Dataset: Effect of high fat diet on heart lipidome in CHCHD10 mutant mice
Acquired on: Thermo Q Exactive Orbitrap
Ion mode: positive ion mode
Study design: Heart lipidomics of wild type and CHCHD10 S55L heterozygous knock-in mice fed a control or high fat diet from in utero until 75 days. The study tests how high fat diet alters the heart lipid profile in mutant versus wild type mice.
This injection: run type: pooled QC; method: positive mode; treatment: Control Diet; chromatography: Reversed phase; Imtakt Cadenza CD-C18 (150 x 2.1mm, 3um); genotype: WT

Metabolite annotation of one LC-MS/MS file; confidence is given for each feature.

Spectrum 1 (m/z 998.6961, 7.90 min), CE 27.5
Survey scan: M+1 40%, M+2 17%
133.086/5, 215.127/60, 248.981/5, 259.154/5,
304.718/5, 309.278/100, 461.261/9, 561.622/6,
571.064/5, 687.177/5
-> No annotation.

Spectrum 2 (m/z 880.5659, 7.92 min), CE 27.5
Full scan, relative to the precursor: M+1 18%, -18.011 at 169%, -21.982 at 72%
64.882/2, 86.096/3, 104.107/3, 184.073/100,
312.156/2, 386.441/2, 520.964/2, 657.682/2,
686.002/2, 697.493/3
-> Not annotated.

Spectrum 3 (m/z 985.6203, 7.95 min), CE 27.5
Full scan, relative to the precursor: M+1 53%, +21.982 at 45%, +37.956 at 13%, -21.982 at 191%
120.966/2, 145.998/3, 341.306/6, 443.252/24,
461.263/100, 462.267/3, 504.305/48 (C23H48NNaO7P+)
-> The ion is C46H96N2NaO14P2+. Likely class: Glycerophospholipids.

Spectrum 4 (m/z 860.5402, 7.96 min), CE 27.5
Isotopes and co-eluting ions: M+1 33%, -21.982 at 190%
86.096/14 (C5H12N+), 184.073/100, 185.076/4, 269.817/4,
297.280/6, 356.084/4, 373.211/7 (C17H35NaO5P+), 677.475/41,
727.376/4, 801.469/4 (C43H71NaO10P+ loss of C3H9N)
-> The ion is C46H80NNaO10P+. Another ion of the same compound would help confirm this.

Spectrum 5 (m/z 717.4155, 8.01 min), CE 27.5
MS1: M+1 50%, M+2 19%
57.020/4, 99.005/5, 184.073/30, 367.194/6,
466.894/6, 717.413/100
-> No confident match or formula.

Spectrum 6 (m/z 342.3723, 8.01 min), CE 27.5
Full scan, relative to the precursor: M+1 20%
57.070/2 (C4H9+), 58.065/3 (C3H8N+), 69.070/2 (C5H9+), 85.028/2,
86.096/18 (C5H12N+), 240.230/3, 282.277/2, 296.332/15,
324.361/7 (C22H46N+ loss of H2O), 342.371/100 (C22H48NO+ (precursor))
-> The ion is C22H48NO+.

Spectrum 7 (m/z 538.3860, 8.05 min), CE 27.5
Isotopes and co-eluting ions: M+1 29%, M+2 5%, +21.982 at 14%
86.096/6 (C5H12N+), 104.107/73 (C5H14NO+), 184.073/100, 355.320/2,
520.375/8 (C27H55NO6P+ loss of H2O), 538.388/11 (C27H57NO7P+ (precursor))
-> Lipid: LPC 19:0 (C27H56NO7P, [M+H]+).

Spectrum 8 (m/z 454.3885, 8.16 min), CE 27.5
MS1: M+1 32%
60.081/10 (C3H10N+), 83.085/3, 85.028/100 (C4H5O2+), 97.101/2,
144.101/3, 293.283/8 (C20H37O+), 311.293/12 (C20H39O2+), 395.314/22 (C24H43O4+ loss of C3H9N),
454.388/60 (C27H52NO4+ (precursor))
-> Level 3: CAR 20:1 | C27H51NO4 | [M+H]+. Double-bond position and branching are not determined.

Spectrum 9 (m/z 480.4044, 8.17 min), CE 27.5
60.081/6 (C3H10N+), 85.028/56 (C4H5O2+), 86.096/6 (C5H12N+), 104.107/100 (C5H14NO+),
125.000/4, 183.149/4, 184.073/28, 421.329/8 (C26H45O4+ loss of C3H9N),
480.404/31 (C29H54NO4+ (precursor))
-> The ion is C29H54NO4+. Likely class: Fatty Acyls.

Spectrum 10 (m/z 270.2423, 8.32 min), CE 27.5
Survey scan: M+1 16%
81.070/18 (C6H9+), 83.085/25 (C6H11+), 95.085/49 (C7H11+), 97.101/25 (C7H13+),
109.101/45 (C8H13+), 151.148/14 (C11H19+), 175.148/100 (C13H19+ loss of C3H13NO2), 193.158/67 (C13H21O+ loss of C3H11NO),
211.169/26 (C13H23O2+ loss of C3H9N), 228.195/47 (C13H26NO2+ loss of C3H6)
-> The ion is C16H32NO2+.

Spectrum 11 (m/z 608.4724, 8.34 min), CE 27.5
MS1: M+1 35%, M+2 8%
89.060/9, 133.086/6, 309.278/100 (C20H37O2+)
-> Likely formula C32H62O9 ([M+NH4]+, ion C32H66NO9+). Likely class: Fatty Acyls.
Possible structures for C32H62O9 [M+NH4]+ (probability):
  CCCCCCCCC=CCCCCCCCC(=O)OCCOCCOCCOCCOCCOCCOCCO (in silico) 21%
  something else 79%

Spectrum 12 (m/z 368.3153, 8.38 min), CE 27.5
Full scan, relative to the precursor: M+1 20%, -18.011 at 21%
81.070/63 (C6H9+), 95.085/36 (C7H11+), 123.116/40 (C9H15+), 175.148/55 (C13H19+),
193.158/25 (C13H21O+), 228.196/36 (C13H26NO2+), 323.330/31, 327.217/24,
350.305/100 (C22H40NO2+ loss of H2O), 368.316/27 (C22H42NO3+ (precursor))
-> The ion is C22H42NO3+.

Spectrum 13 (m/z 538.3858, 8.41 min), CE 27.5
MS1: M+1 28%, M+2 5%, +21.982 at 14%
86.096/7 (C5H12N+), 104.107/79 (C5H14NO+), 184.073/100, 283.263/5 (C18H35O2+),
355.320/3, 520.376/9 (C27H55NO6P+ loss of H2O), 538.388/12 (C27H57NO7P+ (precursor))
-> LPC 19:0, C27H56NO7P, [M+H]+; lysophosphatidylcholine by its class-specific fragments. Branching and the place of the chain on the backbone are not determined.

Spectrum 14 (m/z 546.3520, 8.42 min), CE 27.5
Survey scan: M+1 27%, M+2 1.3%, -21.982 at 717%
86.096/16 (C5H12N+), 104.107/100 (C5H14NO+), 146.982/17 (C2H5NaO4P+), 341.304/10 (C21H41O3+),
487.279/100 (C23H45NaO7P+ loss of C3H9N), 546.353/8 (C26H54NNaO7P+ (precursor))
-> [M+Na]+ of LPC 18:0, C26H54NO7P; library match, given at the level the spectrum supports. Compound class: lysophosphatidylcholine.

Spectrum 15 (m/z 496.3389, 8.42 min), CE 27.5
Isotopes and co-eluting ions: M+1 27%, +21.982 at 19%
62.060/6 (C2H8NO+), 86.096/8 (C5H12N+), 89.059/11, 104.107/73 (C5H14NO+),
107.967/5, 133.086/9, 184.073/100, 355.320/30 (C22H43O3+),
478.328/6 (C24H49NO6P+ loss of H2O), 496.337/14 (C24H51NO7P+ (precursor))
-> The ion is C24H51NO7P+. Likely class: Glycerophospholipids.

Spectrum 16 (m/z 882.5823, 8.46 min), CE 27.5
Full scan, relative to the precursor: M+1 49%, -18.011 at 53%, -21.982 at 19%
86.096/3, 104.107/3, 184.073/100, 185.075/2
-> No confident match or formula.

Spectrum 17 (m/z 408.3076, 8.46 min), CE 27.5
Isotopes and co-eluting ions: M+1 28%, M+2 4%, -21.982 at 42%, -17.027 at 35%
81.018/100 (CH5O4+), 89.060/9, 94.026/32 (C3H5NNaO+), 150.089/10 (C7H13NNaO+),
164.104/11 (C8H15NNaO+), 178.120/13 (C9H17NNaO+), 192.136/9 (C10H19NNaO+), 206.151/13 (C11H21NNaO+),
250.177/66 (C13H25NNaO2+), 266.172/17 (C13H25NNaO3+)
-> The ion is C22H43NNaO4+. Another ion of the same compound would help confirm this.

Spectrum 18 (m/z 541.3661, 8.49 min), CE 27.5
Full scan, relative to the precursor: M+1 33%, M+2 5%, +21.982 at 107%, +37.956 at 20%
95.085/9 (C7H11+), 109.101/9 (C8H13+), 132.047/9 (C5H10NOS+), 149.074/10 (C5H13N2OS+),
261.126/8 (C11H21N2O3S+), 263.236/16 (C18H31O+), 292.262/9 (C19H34NO+), 334.273/100 (C21H36NO2+),
411.302/27 (C23H43N2O2S+), 523.356/37 (C29H51N2O4S+ loss of H2O)
-> Likely formula C29H52N2O5S ([M+H]+, ion C29H53N2O5S+).

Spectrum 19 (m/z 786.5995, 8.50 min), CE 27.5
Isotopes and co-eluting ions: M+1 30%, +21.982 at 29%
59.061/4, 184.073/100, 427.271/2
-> Level 3: PC 36:2 | C44H84NO8P | [M+H]+. Only the total of carbons and double bonds is known.

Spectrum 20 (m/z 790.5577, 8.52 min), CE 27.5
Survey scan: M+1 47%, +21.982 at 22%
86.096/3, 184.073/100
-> The ion is C42H81NO10P+. Likely class: Glycerophospholipids.

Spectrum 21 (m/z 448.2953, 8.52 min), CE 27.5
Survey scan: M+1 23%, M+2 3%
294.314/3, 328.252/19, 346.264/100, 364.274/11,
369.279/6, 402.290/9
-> No confident match or formula.

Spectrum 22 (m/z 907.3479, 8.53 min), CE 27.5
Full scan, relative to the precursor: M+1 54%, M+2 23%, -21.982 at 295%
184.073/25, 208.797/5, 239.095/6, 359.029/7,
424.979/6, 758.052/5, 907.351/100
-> Unassigned.

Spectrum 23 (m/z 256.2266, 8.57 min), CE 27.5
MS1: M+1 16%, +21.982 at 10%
69.070/62 (C5H9+), 81.070/56 (C6H9+), 83.085/71 (C6H11+), 95.085/84 (C7H11+),
97.101/100 (C7H13+), 109.101/58 (C8H13+), 111.117/50 (C8H15+), 121.101/55 (C9H13+),
203.179/81 (C15H23+ loss of 2 H2O + NH3), 221.190/43 (C15H25O+ loss of H2O + NH3)
-> The ion is C15H30NO2+.

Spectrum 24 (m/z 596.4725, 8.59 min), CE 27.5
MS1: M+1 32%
89.060/8, 133.086/6, 297.278/100 (C19H37O2+)
-> Likely formula C31H62O9 ([M+NH4]+, ion C31H66NO9+). Likely class: Fatty Acyls.
Possible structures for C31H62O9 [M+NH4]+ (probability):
  CCCCCCCCCCCCCCCCC(=O)OCCOCCOCCOCCOCCOCCOCCO (in silico) 20%
  something else 80%

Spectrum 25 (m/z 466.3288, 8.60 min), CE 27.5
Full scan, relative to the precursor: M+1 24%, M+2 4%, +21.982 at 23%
142.026/2, 155.010/7 (C3H8O5P+), 294.315/100 (C20H40N+), 312.325/41 (C20H42NO+),
392.291/8 (C20H43NO4P+ loss of C3H6O2), 448.317/20 (C23H47NO5P+ loss of H2O), 466.329/15 (C23H49NO6P+ (precursor))
-> Likely formula C23H48NO6P ([M+H]+, ion C23H49NO6P+). Likely class: Glycerophospholipids.

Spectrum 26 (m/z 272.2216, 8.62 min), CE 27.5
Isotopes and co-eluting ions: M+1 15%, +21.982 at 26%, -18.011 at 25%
69.070/28 (C5H9+), 83.085/31 (C6H11+), 95.085/43 (C7H11+), 97.101/39 (C7H13+),
109.101/53 (C8H13+), 121.101/30 (C9H13+), 135.117/39 (C10H15+), 191.179/44 (C14H23+ loss of CH7NO3),
195.137/32 (C12H19O2+ loss of C3H11NO), 209.190/100 (C14H25O+ loss of CH5NO2)
-> The ion is C15H30NO3+.

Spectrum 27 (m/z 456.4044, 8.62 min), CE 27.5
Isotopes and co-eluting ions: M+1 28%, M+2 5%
60.081/14 (C3H10N+), 85.028/100 (C4H5O2+), 144.101/3, 295.299/2,
397.330/9 (C24H45O4+ loss of C3H9N), 456.404/68 (C27H54NO4+ (precursor))
-> Fragments are those of a acylcarnitine. Mass fits CAR 20:0, C27H53NO4, as [M+H]+. The spectrum gives chain length, not branching or attachment site.

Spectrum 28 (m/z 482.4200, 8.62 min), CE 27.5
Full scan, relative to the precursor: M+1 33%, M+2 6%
57.070/3, 60.081/16 (C3H10N+), 62.060/5 (C2H8NO+), 71.085/3,
85.028/100 (C4H5O2+), 89.060/3, 144.102/4, 341.304/30 (C21H41O3+),
423.345/3, 482.419/80 (C29H56NO4+ (precursor))
-> Fragments are those of a acylcarnitine. Mass fits CAR 22:1, C29H55NO4, as [M+H]+.

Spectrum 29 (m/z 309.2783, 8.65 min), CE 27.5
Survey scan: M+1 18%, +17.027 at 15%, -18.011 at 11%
59.049/19 (C3H7O+), 67.054/4 (C5H7+), 69.070/5 (C5H9+), 81.070/5 (C6H9+),
83.085/7 (C6H11+), 90.977/4, 95.085/5 (C7H11+), 97.101/5 (C7H13+),
109.101/7 (C8H13+), 309.277/100 (C20H37O2+ (precursor))
-> The ion is C20H37O2+.

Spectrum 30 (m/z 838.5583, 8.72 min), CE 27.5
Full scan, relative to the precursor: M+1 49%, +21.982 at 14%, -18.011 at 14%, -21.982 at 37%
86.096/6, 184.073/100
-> Unassigned.

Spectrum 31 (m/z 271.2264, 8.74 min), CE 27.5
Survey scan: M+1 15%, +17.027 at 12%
81.070/24 (C6H9+), 83.085/39 (C6H11+), 95.085/67 (C7H11+), 97.101/35 (C7H13+),
109.101/58 (C8H13+), 133.101/18 (C10H13+), 175.148/100 (C13H19+ loss of C3H12O3), 176.151/18,
193.158/52 (C13H21O+ loss of C3H10O2), 211.169/20 (C13H23O2+ loss of C3H8O)
-> The ion is C16H31O3+.

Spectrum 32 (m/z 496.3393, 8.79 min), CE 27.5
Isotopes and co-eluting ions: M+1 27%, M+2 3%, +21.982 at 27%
62.060/15 (C2H8NO+), 86.096/8 (C5H12N+), 89.060/13, 104.107/82 (C5H14NO+),
133.085/4, 184.073/100, 324.325/7 (C21H42NO+), 355.320/91 (C22H43O3+),
478.327/9, 496.340/13 (C24H51NO7P+ (precursor))
-> The ion is C24H51NO7P+. Likely class: Glycerophospholipids.

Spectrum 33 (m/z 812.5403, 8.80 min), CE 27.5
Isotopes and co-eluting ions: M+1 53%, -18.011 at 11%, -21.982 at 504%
69.070/2, 69.941/4, 86.096/25 (C5H12N+), 146.982/6 (C2H5NaO4P+),
184.073/93, 629.475/100, 753.461/18
-> The ion is C42H80NNaO10P+. Likely class: Glycerophospholipids. Another ion of the same compound would help confirm this.

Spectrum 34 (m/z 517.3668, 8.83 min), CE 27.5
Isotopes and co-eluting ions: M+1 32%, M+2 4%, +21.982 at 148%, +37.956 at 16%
102.037/8 (C4H8NS+), 131.064/11 (C5H11N2S+), 132.047/12 (C5H10NOS+), 149.074/85 (C5H13N2OS+),
239.237/16 (C16H31O+), 261.126/18 (C11H21N2O3S+), 268.263/8 (C17H34NO+), 310.273/100 (C19H36NO2+),
387.303/45 (C21H43N2O2S+), 499.356/54 (C27H51N2O4S+ loss of H2O)
-> Likely formula C27H52N2O5S ([M+H]+, ion C27H53N2O5S+). Likely class: Fatty Acyls.
Possible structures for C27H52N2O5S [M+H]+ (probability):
  CCCCCCCCCCCCCCCC(=O)SCCNC(=O)CCNC(=O)C(O)C(C)(C)CO (in silico) 14%
  CC(C)CCCCCCCCCCCCC(=O)SCCNC(=O)CCNC(=O)C(O)C(C)(C)CO (in silico) 3%
  something else 83%

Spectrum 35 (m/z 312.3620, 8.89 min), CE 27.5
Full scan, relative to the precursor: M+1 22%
57.070/2 (C4H9+), 71.086/2 (C5H11+), 78.087/1, 85.101/1 (C6H13+),
312.362/100 (C21H46N+ (precursor))
-> The ion is C21H46N+. Likely class: Organonitrogen compounds.

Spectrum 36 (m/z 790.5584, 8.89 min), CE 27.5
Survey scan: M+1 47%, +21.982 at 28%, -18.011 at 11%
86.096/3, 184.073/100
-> Likely formula C42H80NO10P ([M+H]+, ion C42H81NO10P+). Likely class: Glycerophospholipids.

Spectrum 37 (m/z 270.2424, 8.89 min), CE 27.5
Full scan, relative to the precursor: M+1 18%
81.070/19 (C6H9+), 83.085/28 (C6H11+), 95.085/52 (C7H11+), 97.101/24 (C7H13+),
109.101/42 (C8H13+), 175.148/100 (C13H19+ loss of C3H13NO2), 193.158/66 (C13H21O+ loss of C3H11NO), 210.073/19,
211.169/30 (C13H23O2+ loss of C3H9N), 228.195/47 (C13H26NO2+ loss of C3H6)
-> The ion is C16H32NO2+.

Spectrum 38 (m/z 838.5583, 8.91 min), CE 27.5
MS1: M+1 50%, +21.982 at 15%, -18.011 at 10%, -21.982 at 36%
86.096/4 (C5H12N+), 184.073/100
-> The ion is C46H81NO10P+. Likely class: Glycerophospholipids.
